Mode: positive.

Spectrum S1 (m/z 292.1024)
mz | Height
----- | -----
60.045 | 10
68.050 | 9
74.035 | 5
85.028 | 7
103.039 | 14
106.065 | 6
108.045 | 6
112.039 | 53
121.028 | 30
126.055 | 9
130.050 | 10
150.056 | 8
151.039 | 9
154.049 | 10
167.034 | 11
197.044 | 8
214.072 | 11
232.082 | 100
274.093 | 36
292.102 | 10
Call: Ion formula C11H18NO8+; adduct and structure open. Class: Organooxygen compounds. Eluted at 14 s.
Fragment ions: 292.102 C11H18NO8+ (precursor) | 274.093 C11H16NO7+ (H2O lost) | 232.082 C9H14NO6+ (C2H4O2 lost) | 214.072 C9H12NO5+ (C2H6O3 lost) | 197.044 C9H9O5+ (C2H9NO3 lost) | 167.034 C8H7O4+ | 154.049 C7H8NO3+ | 151.039 C8H7O3+ | 130.050 C5H8NO3+ | 126.055 C6H8NO2+ | 121.028 C7H5O2+ | 112.039 C5H6NO2+ | 108.045 C6H6NO+ | 106.065 C7H8N+ | 103.039 C4H7O3+ | 85.028 C4H5O2+ | 68.050 C4H6N+ | 60.045 C2H6NO+

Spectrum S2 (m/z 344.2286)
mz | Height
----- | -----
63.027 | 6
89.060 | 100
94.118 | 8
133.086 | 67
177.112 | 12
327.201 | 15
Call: heptaethylene glycol, OCCOCCOCCOCCOCCOCCOCCO; C14H30O8, [M+NH4]+. No standard was run. Class: Organooxygen compounds. Eluted at 135 s.
Possible structures for C14H30O8 [M+NH4]+ (probability): heptaethylene glycol, OCCOCCOCCOCCOCCOCCOCCO 95% | not listed 5%
Fragment ions: 327.201 C14H31O8+ (NH3 lost) | 177.112 C8H17O4+ | 133.086 C6H13O3+ | 89.060 C4H9O2+

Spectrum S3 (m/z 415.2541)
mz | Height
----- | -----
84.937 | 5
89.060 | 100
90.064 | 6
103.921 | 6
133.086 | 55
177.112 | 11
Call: Nonaethylene glycol, OCCOCCOCCOCCOCCOCCOCCOCCOCCO; C18H38O10, [M+H]+. No standard was run. Class: Organooxygen compounds. Eluted at 159 s.
Possible structures for C18H38O10 [M+H]+ (probability): Nonaethylene glycol, OCCOCCOCCOCCOCCOCCOCCOCCOCCO 91% | not listed 9%
Fragment ions: 177.112 C8H17O4+ | 133.086 C6H13O3+ | 89.060 C4H9O2+

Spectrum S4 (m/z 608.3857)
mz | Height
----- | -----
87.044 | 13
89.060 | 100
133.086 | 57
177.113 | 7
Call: HO-PEG13-OH, OCCOCCOCCOCCOCCOCCOCCOCCOCCOCCOCCOCCOCCO; C26H54O14, [M+NH4]+. No standard was run. Class: Organooxygen compounds. Eluted at 184 s.
Possible structures for C26H54O14 [M+NH4]+ (probability): HO-PEG13-OH, OCCOCCOCCOCCOCCOCCOCCOCCOCCOCCOCCOCCOCCO 97% | not listed 3%
Fragment ions: 177.113 C8H17O4+ | 133.086 C6H13O3+ | 89.060 C4H9O2+ | 87.044 C4H7O2+

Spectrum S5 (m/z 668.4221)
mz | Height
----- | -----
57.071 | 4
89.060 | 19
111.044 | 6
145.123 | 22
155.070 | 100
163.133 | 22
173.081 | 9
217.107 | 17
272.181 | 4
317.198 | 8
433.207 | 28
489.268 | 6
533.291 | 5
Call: Likely formula C32H58O13 ([M+NH4]+, ion C32H62NO13+). Class: Carboxylic acids and derivatives. Eluted at 407 s.
Possible structures for C32H58O13 [M+NH4]+ (probability): CCCCOCCOCCOC(=O)CCCCC(=O)OCCOCCOC(=O)CCCCC(=O)OCCOCCOCCCC (in silico) 20% | not listed 80%
Fragment ions: 217.107 C10H17O5+ | 173.081 C8H13O4+ | 163.133 C8H19O3+ | 155.070 C8H11O3+ | 145.123 C8H17O2+ | 111.044 C6H7O2+ | 89.060 C4H9O2+ | 57.071 C4H9+

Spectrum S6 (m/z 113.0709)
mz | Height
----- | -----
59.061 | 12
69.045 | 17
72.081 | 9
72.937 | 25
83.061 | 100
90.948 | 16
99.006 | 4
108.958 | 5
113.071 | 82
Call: Ion formula C5H9N2O+; adduct and structure open. Eluted at 709 s.
Fragment ions: 113.071 C5H9N2O+ (precursor) | 83.061 C4H7N2+ (CH2O lost) | 69.045 C3H5N2+ (C2H4O lost) | 59.061 C2H7N2+ (C3H2O lost)

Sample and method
Acquired on: Q Exactive
Method: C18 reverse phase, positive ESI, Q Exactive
Run type: blank
Dataset: ONR Primary Bile acids
